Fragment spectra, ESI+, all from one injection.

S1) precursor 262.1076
m/z 262.1071 I 1.000 = C14H16NO4+ (precursor)
m/z 85.0287 I 0.557 = C4H5O2+
m/z 104.1070 I 0.174
m/z 216.1238 I 0.143
m/z 60.0812 I 0.083 = C3H10N+
m/z 103.0387 I 0.072 = C4H7O3+
m/z 203.0919 I 0.057
m/z 145.0496 I 0.047 = C6H9O4+
m/z 144.1017 I 0.044
m/z 230.0808 I 0.038 = C13H12NO3+ loss of CH4O
m/z 256.9495 I 0.037
m/z 188.0698 I 0.036
m/z 98.9841 I 0.035
m/z 101.0597 I 0.033 = C5H9O2+
What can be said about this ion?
Ion formula C14H16NO4+; adduct and structure open. Retention time: 0.5 min.

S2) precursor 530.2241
m/z 167.0707 I 1.000 = C9H11O3+
m/z 137.0600 I 0.951 = C8H9O2+
m/z 303.1244 I 0.120
m/z 333.1349 I 0.087 = C18H21O6+
m/z 315.1226 I 0.074
Identity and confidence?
Ion C24H36NO12+, likely [M+NH4]+ of C24H32O12; structure open. Retention time: 0.7 min.

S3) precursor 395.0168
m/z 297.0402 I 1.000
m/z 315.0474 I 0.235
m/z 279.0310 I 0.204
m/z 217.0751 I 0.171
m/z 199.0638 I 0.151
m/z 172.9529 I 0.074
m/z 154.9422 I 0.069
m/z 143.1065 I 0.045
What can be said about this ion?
No confident match or formula. Retention time: 0.8 min.

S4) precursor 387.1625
m/z 387.1629 I 1.000 = C16H28NaO9+ (precursor)
m/z 203.0523 I 0.188 = C6H12NaO6+
m/z 207.1000 I 0.186 = C10H16NaO3+
m/z 229.0389 I 0.090
m/z 123.0443 I 0.038 = C7H7O2+
m/z 247.0509 I 0.033
m/z 291.8108 I 0.030
m/z 276.3464 I 0.029
m/z 58.9932 I 0.027
m/z 62.9334 I 0.024
Best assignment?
Ion C16H28NaO9+, likely [M+Na]+ of C16H28O9; structure open. Retention time: 1.1 min.

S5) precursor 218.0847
m/z 123.0806 I 1.000 = C8H11O+ loss of CH5NO2S
m/z 218.0842 I 0.674 = C9H16NO3S+ (precursor)
m/z 141.0911 I 0.494 = C8H13O2+ loss of CH3NOS
m/z 97.0649 I 0.290 = C6H9O+
m/z 145.0841 I 0.238
m/z 194.9435 I 0.196
m/z 81.0702 I 0.194 = C6H9+
m/z 83.0494 I 0.188 = C5H7O+
m/z 128.0168 I 0.135 = C5H6NOS+ loss of C4H10O2
m/z 95.0855 I 0.090 = C7H11+
m/z 200.0746 I 0.086 = C9H14NO2S+ loss of H2O
m/z 174.0241 I 0.078
m/z 172.9519 I 0.061
Best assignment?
Ion formula C9H16NO3S+; adduct and structure open. Retention time: 1.5 min.

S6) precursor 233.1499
m/z 233.1499 I 1.000 = C10H21N2O4+ (precursor)
m/z 72.0448 I 0.802 = C3H6NO+
m/z 85.0399 I 0.560 = C3H5N2O+
m/z 154.1228 I 0.456 = C9H16NO+ loss of CH5NO3
m/z 61.0402 I 0.328
m/z 172.1333 I 0.285 = C9H18NO2+ loss of CH3NO2
m/z 60.0450 I 0.190 = C2H6NO+
m/z 115.0504 I 0.153 = C4H7N2O2+
m/z 98.0238 I 0.143 = C4H4NO2+
m/z 83.0857 I 0.118 = C6H11+
m/z 95.0857 I 0.109 = C7H11+
m/z 155.1069 I 0.101 = C9H15O2+ loss of CH6N2O2
m/z 74.0604 I 0.075 = C3H8NO+
m/z 55.0548 I 0.074 = C4H7+
Best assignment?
Ion formula C10H21N2O4+; adduct and structure open. Retention time: 1.7 min.

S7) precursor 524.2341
m/z 185.0813 I 1.000 = C9H13O4+
m/z 209.0816 I 0.238 = C11H13O4+
m/z 153.0550 I 0.172 = C8H9O3+
m/z 281.1032 I 0.146 = C14H17O6+
m/z 227.0919 I 0.121 = C11H15O5+
m/z 115.0392 I 0.097 = C5H7O3+
m/z 263.0910 I 0.084 = C14H15O5+
m/z 133.0496 I 0.075 = C5H9O4+
m/z 251.0929 I 0.066
m/z 495.8222 I 0.061
m/z 97.0283 I 0.056 = C5H5O2+
m/z 194.0585 I 0.054
m/z 124.0474 I 0.051
m/z 87.0438 I 0.050 = C4H7O2+
Best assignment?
Ion C22H38NO13+, likely [M+NH4]+ of C22H34O13; structure open. Retention time: 2.0 min.

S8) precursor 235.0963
m/z 235.0956 I 1.000 = C13H15O4+ (precursor)
m/z 204.0783 I 0.169 = C12H12O3+•
m/z 175.0757 I 0.088 = C11H11O2+ loss of C2H4O2
m/z 189.0914 I 0.081 = C12H13O2+ loss of CH2O2
m/z 220.0736 I 0.069 = C12H12O4+•
m/z 203.0707 I 0.066 = C12H11O3+ loss of CH4O
m/z 217.1227 I 0.062
m/z 173.0592 I 0.056 = C11H9O2+ loss of C2H6O2
m/z 161.0599 I 0.051 = C10H9O2+ loss of C3H6O2
m/z 217.0860 I 0.050 = C13H13O3+ loss of H2O
m/z 175.1120 I 0.050
m/z 147.0806 I 0.048 = C10H11O+ loss of C3H4O3
m/z 177.0910 I 0.048 = C11H13O2+ loss of C2H2O2
m/z 145.0651 I 0.047 = C10H9O+ loss of C3H6O3
Identity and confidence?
Ion formula C13H15O4+; adduct and structure open. Retention time: 2.0 min.

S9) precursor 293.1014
m/z 293.1013 I 1.000 = C15H17O6+ (precursor)
m/z 221.0814 I 0.740 = C12H13O4+ loss of C3H4O2
m/z 233.0810 I 0.303 = C13H13O4+ loss of C2H4O2
m/z 206.0575 I 0.288 = C11H10O4+•
m/z 275.0925 I 0.251 = C15H15O5+ loss of H2O
m/z 247.0968 I 0.235 = C14H15O4+ loss of CH2O2
m/z 262.0834 I 0.188 = C14H14O5+•
m/z 204.0785 I 0.154 = C12H12O3+•
m/z 191.0706 I 0.152 = C11H11O3+
m/z 85.0286 I 0.147 = C4H5O2+
m/z 251.0923 I 0.145 = C13H15O5+ loss of C2H2O
m/z 235.0968 I 0.123 = C13H15O4+ loss of C2H2O2
m/z 249.0765 I 0.117 = C13H13O5+ loss of C2H4O
m/z 263.0915 I 0.107 = C14H15O5+ loss of CH2O
Identity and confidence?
Ion C15H17O6+; neutral C15H16O6, RDBE 8; structure open. Retention time: 2.0 min.

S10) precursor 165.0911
m/z 133.0649 I 1.000 = C9H9O+ loss of CH4O
m/z 137.0598 I 0.726 = C8H9O2+ loss of C2H4
m/z 105.0700 I 0.637 = C8H9+ loss of C2H4O2
m/z 165.0913 I 0.504 = C10H13O2+ (precursor)
m/z 119.0857 I 0.067
m/z 123.0805 I 0.065
m/z 147.0806 I 0.054
m/z 137.0959 I 0.048
m/z 109.0649 I 0.046 = C7H9O+ loss of C3H4O
What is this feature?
[M+H]+ of Isoeugenol (C10H12O2); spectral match. CC=Cc1ccc(O)c(OC)c1. Compound class: Benzenoids > Phenols. Retention time: 2.1 min.

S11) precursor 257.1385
m/z 137.0598 I 1.000 = C8H9O2+
m/z 133.0649 I 0.646 = C9H9O+
m/z 165.0913 I 0.378 = C10H13O2+ loss of C3H8O3
m/z 105.0700 I 0.155 = C8H9+
m/z 57.0341 I 0.072 = C3H5O+
m/z 163.0755 I 0.062 = C10H11O2+ loss of C3H10O3
m/z 183.1018 I 0.060 = C10H15O3+ loss of C3H6O2
m/z 175.0756 I 0.046 = C11H11O2+ loss of C2H10O3
m/z 75.0444 I 0.041 = C3H7O2+
Identity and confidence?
Ion formula C13H21O5+; adduct and structure open. Class: Phenol ethers. Retention time: 2.2 min.

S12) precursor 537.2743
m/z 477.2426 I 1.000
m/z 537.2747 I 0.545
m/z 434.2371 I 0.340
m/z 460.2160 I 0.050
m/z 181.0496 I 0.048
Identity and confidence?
No confident match or formula. Retention time: 2.3 min.

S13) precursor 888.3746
m/z 202.0825 I 1.000 = C7H12N3O4+
m/z 136.0759 I 0.816 = C8H10NO+
m/z 365.1464 I 0.493
m/z 86.0967 I 0.181 = C5H12N+
m/z 249.1604 I 0.175 = C14H21N2O2+
m/z 60.0449 I 0.151 = C2H6NO+
m/z 320.1246 I 0.128
m/z 133.0611 I 0.116 = C4H9N2O3+
m/z 185.0560 I 0.110 = C7H9N2O4+
m/z 478.2292 I 0.088
m/z 157.0613 I 0.078 = C6H9N2O3+
m/z 248.0887 I 0.069
m/z 174.0872 I 0.069 = C6H12N3O3+
m/z 70.0656 I 0.069 = C4H8N+
Identity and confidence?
Ion C39H54N9O15+, likely [M+H]+ of C39H53N9O15; structure open. Class: Peptidomimetics. Retention time: 2.4 min.

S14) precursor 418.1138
m/z 418.1138 I 1.000 = C20H20NO9+ (precursor)
m/z 385.0798 I 0.271 = C19H15NO8+•
m/z 403.0899 I 0.205 = C19H17NO9+•
m/z 357.0844 I 0.128 = C18H15NO7+•
m/z 167.0707 I 0.053 = C9H11O3+
m/z 358.0918 I 0.027 = C18H16NO7+ loss of C2H4O2
m/z 168.0740 I 0.026
m/z 154.0500 I 0.025 = C7H8NO3+
m/z 155.0574 I 0.024
m/z 234.0853 I 0.024
m/z 181.0505 I 0.021 = C9H9O4+
m/z 232.0376 I 0.020
m/z 224.0891 I 0.019
m/z 352.6534 I 0.018
Which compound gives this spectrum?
Ion formula probably C20H20NO9+. Retention time: 2.9 min.

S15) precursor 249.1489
m/z 249.1480 I 1.000 = C15H21O3+ (precursor)
m/z 189.1275 I 0.346 = C13H17O+ loss of C2H4O2
m/z 191.1065 I 0.274 = C12H15O2+ loss of C3H6O
m/z 231.1382 I 0.258 = C15H19O2+ loss of H2O
m/z 207.1382 I 0.142 = C13H19O2+ loss of C2H2O
m/z 111.0806 I 0.139 = C7H11O+
m/z 163.1119 I 0.139 = C11H15O+ loss of C4H6O2
m/z 123.0806 I 0.137 = C8H11O+
m/z 171.1170 I 0.134 = C13H15+ loss of C2H6O3
m/z 149.0963 I 0.119 = C10H13O+
m/z 213.1275 I 0.113 = C15H17O+ loss of 2 H2O
m/z 167.1069 I 0.109 = C10H15O2+ loss of C5H6O
m/z 109.0649 I 0.097 = C7H9O+
m/z 135.0804 I 0.097 = C9H11O+
Annotation?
Ion formula C15H21O3+; adduct and structure open. Retention time: 2.9 min.

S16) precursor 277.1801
m/z 125.0598 I 1.000 = C7H9O2+
m/z 277.1797 I 0.988 = C17H25O3+ (precursor)
m/z 191.1068 I 0.681 = C12H15O2+ loss of C5H10O
m/z 109.1013 I 0.639 = C8H13+
m/z 259.1697 I 0.491 = C17H23O2+ loss of H2O
m/z 147.1169 I 0.431 = C11H15+
m/z 107.0856 I 0.383 = C8H11+
m/z 133.1012 I 0.352 = C10H13+
m/z 149.1327 I 0.336 = C11H17+
m/z 173.0964 I 0.314 = C12H13O+
m/z 137.0963 I 0.295 = C9H13O+
m/z 81.0702 I 0.294 = C6H9+
m/z 163.1120 I 0.290 = C11H15O+
m/z 145.1014 I 0.286 = C11H13+
Identity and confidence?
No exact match. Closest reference: Dihydroartemisinin, CC1CCC2C(C)C(O)OC3OC4(C)CCC1C32OO4 ([M+H-2H2O]+ 249.1485), shifted by +28.0313 (+C2H4). (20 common, 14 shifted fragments) Ion formula C17H25O3+. Treat the relationship as a lead only. Retention time: 3.2 min.

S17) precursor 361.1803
m/z 107.0493 I 1.000 = C7H7O+
m/z 185.0599 I 0.430 = C12H9O2+
m/z 187.1116 I 0.388 = C13H15O+
m/z 227.1072 I 0.323 = C15H15O2+
m/z 121.0648 I 0.252 = C8H9O+
m/z 187.0755 I 0.234 = C12H11O2+
m/z 133.0647 I 0.228 = C9H9O+
m/z 147.0806 I 0.214 = C10H11O+
m/z 81.0338 I 0.209 = C5H5O+
m/z 93.0700 I 0.149 = C7H9+
m/z 109.0647 I 0.146 = C7H9O+
m/z 185.0959 I 0.144 = C13H13O+
m/z 145.1013 I 0.140 = C11H13+
m/z 107.0857 I 0.138 = C8H11+
Identity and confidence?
Level 4: C24H25O3+. Retention time: 3.4 min.

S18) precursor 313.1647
m/z 137.0598 I 1.000 = C8H9O2+
m/z 125.0963 I 0.830 = C8H13O+
m/z 189.1125 I 0.829 = C9H17O4+
m/z 125.0599 I 0.804 = C7H9O2+
m/z 97.1013 I 0.629 = C7H13+
m/z 313.1634 I 0.519 = C16H25O6+ (precursor)
m/z 107.0493 I 0.460 = C7H7O+
m/z 97.0649 I 0.459 = C6H9O+
m/z 295.1541 I 0.384 = C16H23O5+ loss of H2O
m/z 151.0392 I 0.331 = C8H7O3+
m/z 107.0857 I 0.227 = C8H11+
m/z 169.0862 I 0.206 = C9H13O3+
m/z 81.0701 I 0.205 = C6H9+
m/z 83.0857 I 0.200 = C6H11+
What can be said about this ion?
Ion formula C16H25O6+; adduct and structure open. Retention time: 3.4 min.

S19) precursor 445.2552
m/z 140.1071 I 1.000 = C8H14NO+
m/z 402.2490 I 0.397 = C20H36NO7+ loss of HNCO
m/z 95.0856 I 0.234 = C7H11+
m/z 97.1013 I 0.225 = C7H13+
m/z 123.0442 I 0.185 = C7H7O2+
m/z 123.0805 I 0.151 = C8H11O+
m/z 275.1287 I 0.138
m/z 227.1281 I 0.138 = C12H19O4+
m/z 367.2118 I 0.126 = C20H31O6+ loss of CH6N2O2
m/z 125.0963 I 0.126 = C8H13O+
m/z 384.2388 I 0.119 = C20H34NO6+ loss of CH3NO2
m/z 245.1380 I 0.105 = C12H21O5+
m/z 154.1227 I 0.100 = C9H16NO+
m/z 189.1120 I 0.088 = C9H17O4+
Which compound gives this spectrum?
Ion C21H37N2O8+, likely [M+H]+ of C21H36N2O8; structure open. Retention time: 3.4 min.

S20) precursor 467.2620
m/z 467.2631 I 1.000 = C23H40NaO8+ (precursor)
m/z 351.1783 I 0.222 = C17H28NaO6+
m/z 409.2201 I 0.106 = C20H34NaO7+ loss of C3H6O
m/z 449.2508 I 0.086 = C23H38NaO7+ loss of H2O
m/z 265.1422 I 0.083 = C13H22NaO4+
m/z 123.0420 I 0.079 = C5H8NaO2+
m/z 251.1258 I 0.078 = C12H20NaO4+
m/z 325.1625 I 0.060 = C15H26NaO6+
m/z 125.0962 I 0.058 = C8H13O+
m/z 407.2443 I 0.058 = C23H35O6+ loss of H5NaO2
m/z 99.0440 I 0.058 = C5H7O2+
m/z 391.2107 I 0.056
m/z 251.0900 I 0.054 = C11H16NaO5+
m/z 165.0899 I 0.054
What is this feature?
Ion C23H40NaO8+, likely [M+Na]+ of C23H40O8; structure open. Retention time: 3.5 min.

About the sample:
Sample origin: Homo sapiens
Acquired on: Q Exactive
Clinical group: Staphylococcus aureus device infection
Treatment: bacteriophage therapy with antibiotics
Method: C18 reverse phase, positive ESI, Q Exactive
Extract: methanol-water (4:1)
Material: saliva swab
Time: day 11
Data set: Bacteriophage
Repository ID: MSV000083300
